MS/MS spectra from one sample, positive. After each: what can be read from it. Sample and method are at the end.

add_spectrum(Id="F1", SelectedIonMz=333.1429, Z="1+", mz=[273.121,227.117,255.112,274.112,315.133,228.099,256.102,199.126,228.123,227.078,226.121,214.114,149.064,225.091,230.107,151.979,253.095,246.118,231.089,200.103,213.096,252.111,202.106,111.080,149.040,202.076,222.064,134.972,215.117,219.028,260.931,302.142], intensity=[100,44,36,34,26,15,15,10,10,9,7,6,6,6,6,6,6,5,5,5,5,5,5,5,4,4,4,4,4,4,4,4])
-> The ion is C17H21N2O5+. RT = 119 s.
Peaks: 111.080 = C7H11O+; 202.106 = C9H16NO4+; 215.117 = C13H15N2O+; 219.028 = C11H7O5+; 225.091 = C15H13O2+; 226.121 = C15H16NO+; 227.117 = C14H15N2O+; 231.089 = C16H11N2+; 253.095 = C15H13N2O2+; 255.112 = C15H15N2O2+; 273.121 = C15H17N2O3+; 315.133 = C17H19N2O4+
Structure candidates for C17H20N2O5 [M+H]+, most likely first: CC1=C(CCC(=O)O)C(=O)NC1=Cc1[nH]cc(CCC(=O)O)c1C (in silico) 6%; CCC1=C(C)C(=O)NC1=Cc1[nH]c(C(=O)O)c(CCC(=O)O)c1C 5%; none of these 89%

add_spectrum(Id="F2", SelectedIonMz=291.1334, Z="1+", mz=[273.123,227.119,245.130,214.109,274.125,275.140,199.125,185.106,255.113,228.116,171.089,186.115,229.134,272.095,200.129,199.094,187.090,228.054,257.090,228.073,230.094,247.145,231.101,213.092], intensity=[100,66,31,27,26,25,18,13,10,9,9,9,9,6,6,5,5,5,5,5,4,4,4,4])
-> Likely formula C15H18N2O4 ([M+H]+, ion C15H19N2O4+). RT = 129 s.
Peaks: 185.106 = C12H13N2+; 199.094 = C10H15O4+; 199.125 = C13H15N2+; 213.092 = C14H13O2+; 227.119 = C14H15N2O+; 229.134 = C14H17N2O+; 231.101 = C14H15O3+; 245.130 = C14H17N2O2+; 247.145 = C14H19N2O2+; 255.113 = C15H15N2O2+; 257.090 = C14H13N2O3+; 273.123 = C15H17N2O3+
Structure candidates for C15H18N2O4 [M+H]+, most likely first: Cc1[nH]c(C(=O)O)c(C)c1Cc1c(C)[nH]c(C(=O)O)c1C 28%; Cc1c(Cc2[nH]c(C(=O)O)c(C)c2C)[nH]c(C(=O)O)c1C 6%; COc1ccc2nc(CC(C)(C)CC(=O)O)c[n+]([O-])c2c1 3%; none of these 63%

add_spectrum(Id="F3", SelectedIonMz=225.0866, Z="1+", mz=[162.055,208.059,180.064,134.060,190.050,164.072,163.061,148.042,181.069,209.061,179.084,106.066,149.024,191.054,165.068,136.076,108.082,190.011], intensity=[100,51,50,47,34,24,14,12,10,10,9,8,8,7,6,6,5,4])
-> Likely formula C10H12N2O4 ([M+H]+, ion C10H13N2O4+). RT = 135 s.
Peaks: 106.066 = C7H8N+; 108.082 = C7H10N+; 134.060 = C8H8NO+; 136.076 = C8H10NO+; 149.024 = C8H5O3+; 162.055 = C9H8NO2+; 164.072 = C9H10NO2+; 180.064 = C9H10NO3+; 190.050 = C10H8NO3+; 208.059 = C10H10NO4+

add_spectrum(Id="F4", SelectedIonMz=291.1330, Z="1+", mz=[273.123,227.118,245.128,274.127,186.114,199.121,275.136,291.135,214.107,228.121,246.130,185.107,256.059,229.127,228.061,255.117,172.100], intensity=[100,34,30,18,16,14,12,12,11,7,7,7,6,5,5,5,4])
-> Likely formula C15H18N2O4 ([M+H]+, ion C15H19N2O4+). RT = 142 s.
Peaks: 185.107 = C12H13N2+; 199.121 = C13H15N2+; 214.107 = C10H16NO4+; 227.118 = C14H15N2O+; 245.128 = C14H17N2O2+; 273.123 = C15H17N2O3+; 291.135 = precursor

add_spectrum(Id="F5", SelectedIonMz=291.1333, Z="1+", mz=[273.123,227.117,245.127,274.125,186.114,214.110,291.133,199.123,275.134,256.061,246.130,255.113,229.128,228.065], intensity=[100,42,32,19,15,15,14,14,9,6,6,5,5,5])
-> Likely formula C15H18N2O4 ([M+H]+, ion C15H19N2O4+). RT = 143 s.
Peaks: 186.114 = C9H16NO3+; 199.123 = C13H15N2+; 227.117 = C14H15N2O+; 228.065 = C13H10NO3+; 245.127 = C14H17N2O2+; 255.113 = C15H15N2O2+; 273.123 = C15H17N2O3+; 291.133 = precursor

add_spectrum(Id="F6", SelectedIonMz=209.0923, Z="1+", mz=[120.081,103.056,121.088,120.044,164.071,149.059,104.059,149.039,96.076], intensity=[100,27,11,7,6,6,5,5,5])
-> Likely formula C10H12N2O3 ([M+H]+, ion C10H13N2O3+). Likely class: Carboxylic acids and derivatives. RT = 154 s.
Peaks: 103.056 = C8H7+; 120.044 = C7H6NO+; 120.081 = C8H10N+; 149.059 = C9H9O2+; 164.071 = C9H10NO2+
Structure candidates for C10H12N2O3 [M+H]+, most likely first: N-carbamoylphenylalanine, NC(=O)NC(Cc1ccccc1)C(=O)O 46%; none of these 54%

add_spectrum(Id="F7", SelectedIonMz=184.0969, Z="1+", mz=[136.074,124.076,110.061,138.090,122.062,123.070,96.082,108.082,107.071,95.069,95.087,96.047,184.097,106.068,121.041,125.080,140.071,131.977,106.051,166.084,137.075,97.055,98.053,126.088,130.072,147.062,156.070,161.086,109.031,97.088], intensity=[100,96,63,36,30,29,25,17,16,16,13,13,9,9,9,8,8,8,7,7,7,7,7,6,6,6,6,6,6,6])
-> Likely formula C9H13NO3 ([M+H]+, ion C9H14NO3+). RT = 156 s.
Peaks: 95.087 = C7H11+; 96.082 = C6H10N+; 106.051 = C3H8NO3+; 107.071 = C4H11O3+; 108.082 = C7H10N+; 110.061 = C6H8NO+; 124.076 = C7H10NO+; 136.074 = C8H10NO+; 138.090 = C8H12NO+; 140.071 = C7H10NO2+; 184.097 = precursor

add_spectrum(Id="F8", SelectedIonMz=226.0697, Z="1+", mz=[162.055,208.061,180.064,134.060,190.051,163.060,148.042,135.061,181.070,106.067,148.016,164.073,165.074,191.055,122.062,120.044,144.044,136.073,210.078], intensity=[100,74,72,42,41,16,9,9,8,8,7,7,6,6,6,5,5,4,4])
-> Likely formula C10H11NO5 ([M+H]+, ion C10H12NO5+). RT = 161 s.
Peaks: 120.044 = C7H6NO+; 134.060 = C8H8NO+; 144.044 = C9H6NO+; 162.055 = C9H8NO2+; 180.064 = C9H10NO3+; 190.051 = C10H8NO3+; 208.061 = C10H10NO4+

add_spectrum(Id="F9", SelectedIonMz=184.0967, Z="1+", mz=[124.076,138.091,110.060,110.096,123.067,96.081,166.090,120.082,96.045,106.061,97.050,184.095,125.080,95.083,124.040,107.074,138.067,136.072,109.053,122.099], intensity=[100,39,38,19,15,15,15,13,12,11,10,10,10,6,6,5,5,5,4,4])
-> Likely formula C9H13NO3 ([M+H]+, ion C9H14NO3+). RT = 163 s.
Peaks: 95.083 = C7H11+; 96.045 = C5H6NO+; 96.081 = C6H10N+; 110.060 = C6H8NO+; 110.096 = C7H12N+; 120.082 = C8H10N+; 124.040 = C6H6NO2+; 124.076 = C7H10NO+; 138.091 = C8H12NO+; 184.095 = precursor

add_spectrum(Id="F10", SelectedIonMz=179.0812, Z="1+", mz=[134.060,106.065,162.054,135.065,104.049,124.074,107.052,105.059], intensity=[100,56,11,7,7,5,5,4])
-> The ion is C9H11N2O2+. RT = 175 s.
Peaks: 104.049 = C7H6N+; 106.065 = C7H8N+; 124.074 = C7H10NO+; 134.060 = C8H8NO+; 162.054 = C9H8NO2+

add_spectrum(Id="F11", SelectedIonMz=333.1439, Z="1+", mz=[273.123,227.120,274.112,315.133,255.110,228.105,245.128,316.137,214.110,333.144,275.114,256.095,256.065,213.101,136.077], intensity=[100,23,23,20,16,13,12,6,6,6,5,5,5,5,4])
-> The ion is C17H21N2O5+. RT = 180 s.
Peaks: 136.077 = C8H10NO+; 213.101 = C13H13N2O+; 245.128 = C14H17N2O2+; 256.095 = C15H14NO3+; 273.123 = C15H17N2O3+; 315.133 = C17H19N2O4+; 333.144 = precursor
Structure candidates for C17H20N2O5 [M+H]+, most likely first: CC1=C(CCC(=O)O)C(=O)NC1=Cc1[nH]cc(CCC(=O)O)c1C (in silico) 6%; CCC1=C(C)C(=O)NC1=Cc1[nH]c(C(=O)O)c(CCC(=O)O)c1C 5%; none of these 89%

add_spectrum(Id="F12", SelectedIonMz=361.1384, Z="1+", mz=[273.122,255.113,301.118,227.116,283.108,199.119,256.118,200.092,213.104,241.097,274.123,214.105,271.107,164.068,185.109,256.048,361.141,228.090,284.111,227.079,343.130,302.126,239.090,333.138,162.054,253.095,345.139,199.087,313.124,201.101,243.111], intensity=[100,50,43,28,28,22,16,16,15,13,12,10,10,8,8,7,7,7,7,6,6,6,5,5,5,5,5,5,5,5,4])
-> Likely formula C18H20N2O6 ([M+H]+, ion C18H21N2O6+). RT = 183 s.
Peaks: 162.054 = C9H8NO2+; 185.109 = C12H13N2+; 199.087 = C12H11N2O+; 200.092 = C9H14NO4+; 201.101 = C12H13N2O+; 214.105 = C10H16NO4+; 227.079 = C13H11N2O2+; 227.116 = C14H15N2O+; 239.090 = C12H15O5+; 241.097 = C14H13N2O2+; 243.111 = C14H15N2O2+; 253.095 = C15H13N2O2+; 255.113 = C15H15N2O2+; 271.107 = C15H15N2O3+; 273.122 = C15H17N2O3+; 283.108 = C16H15N2O3+; 301.118 = C16H17N2O4+; 343.130 = C18H19N2O5+; 361.141 = precursor
Structure candidates for C18H20N2O6 [M+H]+, most likely first: CC1=C(CCC(=O)O)C(=Cc2[nH]c(C=O)c(C)c2CCC(=O)O)NC1=O (in silico) 9%; Cc1c(-c2[nH]c(C=O)c(CCC(=O)O)c2C)[nH]c(C=O)c1CCC(=O)O (in silico) 3%; Cc1c(C=O)[nH]c(-c2[nH]c(C=O)c(C)c2CCC(=O)O)c1CCC(=O)O (in silico) 3%; none of these 85%

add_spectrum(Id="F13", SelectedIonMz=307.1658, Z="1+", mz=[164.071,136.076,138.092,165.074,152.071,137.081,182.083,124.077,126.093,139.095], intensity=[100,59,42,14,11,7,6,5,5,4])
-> The ion is C16H23N2O4+. RT = 193 s.
Peaks: 136.076 = C8H10NO+; 138.092 = C8H12NO+; 152.071 = C8H10NO2+; 164.071 = C9H10NO2+

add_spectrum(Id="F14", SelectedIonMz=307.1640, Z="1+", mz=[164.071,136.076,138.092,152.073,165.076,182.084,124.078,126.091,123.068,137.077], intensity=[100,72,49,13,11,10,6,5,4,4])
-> The ion is C16H23N2O4+. RT = 194 s.
Peaks: 126.091 = C7H12NO+; 136.076 = C8H10NO+; 138.092 = C8H12NO+; 164.071 = C9H10NO2+

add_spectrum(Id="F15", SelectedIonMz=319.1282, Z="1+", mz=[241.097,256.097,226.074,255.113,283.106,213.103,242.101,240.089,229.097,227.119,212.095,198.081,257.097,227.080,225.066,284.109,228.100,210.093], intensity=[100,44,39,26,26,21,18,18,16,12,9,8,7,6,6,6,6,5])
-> Likely formula C16H18N2O5 ([M+H]+, ion C16H19N2O5+). RT = 198 s.
Peaks: 210.093 = C14H12NO+; 213.103 = C13H13N2O+; 225.066 = C13H9N2O2+; 227.119 = C14H15N2O+; 228.100 = C14H14NO2+; 229.097 = C13H13N2O2+; 241.097 = C14H13N2O2+; 255.113 = C15H15N2O2+; 256.097 = C15H14NO3+; 283.106 = C16H15N2O3+
Structure candidates for C16H18N2O5 [M+H]+, most likely first: C=CC1=C(C)C(O)(C=C2NC(=O)C(CCC(=O)O)=C2C)NC1=O 10%; C=CC1=C(C)C(=O)NC1(O)C=C1NC(=O)C(CCC(=O)O)=C1C 8%; C=CC1=C(C)C(=O)NC1=CC1(O)NC(=O)C(CCC(=O)O)=C1C 5%; none of these 77%

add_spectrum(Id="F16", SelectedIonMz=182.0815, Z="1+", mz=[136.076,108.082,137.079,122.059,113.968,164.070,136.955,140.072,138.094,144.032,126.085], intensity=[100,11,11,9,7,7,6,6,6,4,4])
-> Likely formula C9H11NO3 ([M+H]+, ion C9H12NO3+). RT = 217 s.
Peaks: 108.082 = C7H10N+; 122.059 = C7H8NO+; 136.076 = C8H10NO+; 140.072 = C7H10NO2+; 164.070 = C9H10NO2+

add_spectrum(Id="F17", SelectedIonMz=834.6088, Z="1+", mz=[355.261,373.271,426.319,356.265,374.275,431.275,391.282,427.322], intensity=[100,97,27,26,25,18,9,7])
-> The ion is C48H84NO10+. Likely class: Steroids and steroid derivatives. RT = 298 s.
Peaks: 355.261 = C24H35O2+; 373.271 = C24H37O3+; 391.282 = C24H39O4+

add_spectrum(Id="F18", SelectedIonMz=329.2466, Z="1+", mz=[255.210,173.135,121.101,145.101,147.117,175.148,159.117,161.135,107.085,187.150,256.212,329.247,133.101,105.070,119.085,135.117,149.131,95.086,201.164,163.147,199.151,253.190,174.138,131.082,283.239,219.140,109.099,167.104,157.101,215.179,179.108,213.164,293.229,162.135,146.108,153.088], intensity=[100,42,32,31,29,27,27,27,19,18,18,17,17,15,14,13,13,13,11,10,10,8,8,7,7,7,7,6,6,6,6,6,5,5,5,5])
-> The ion is C22H33O2+. Likely class: Steroids and steroid derivatives. RT = 306 s.
Peaks: 95.086 = C7H11+; 105.070 = C8H9+; 107.085 = C8H11+; 109.099 = C8H13+; 119.085 = C9H11+; 121.101 = C9H13+; 133.101 = C10H13+; 135.117 = C10H15+; 145.101 = C11H13+; 147.117 = C11H15+; 149.131 = C11H17+; 157.101 = C12H13+; 159.117 = C12H15+; 163.147 = C12H19+; 175.148 = C13H19+; 179.108 = C11H15O2+; 187.150 = C14H19+; 201.164 = C15H21+; 213.164 = C16H21+; 215.179 = C16H23+; 219.140 = C14H19O2+; 255.210 = C19H27+; 283.239 = C21H31+; 293.229 = C22H29+; 329.247 = precursor

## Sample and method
Source given for the study: animalia
Mass spectrometer: maXis
Preparation in this study: Bile extracts, positive mode LC-MS/MS on a Bruker maXis instrument.
Material: bile
Method: positive mode LC-MS/MS, maXis
Title: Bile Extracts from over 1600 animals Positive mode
Tags: Bile Acids, Animals, Bile Salts
Accession: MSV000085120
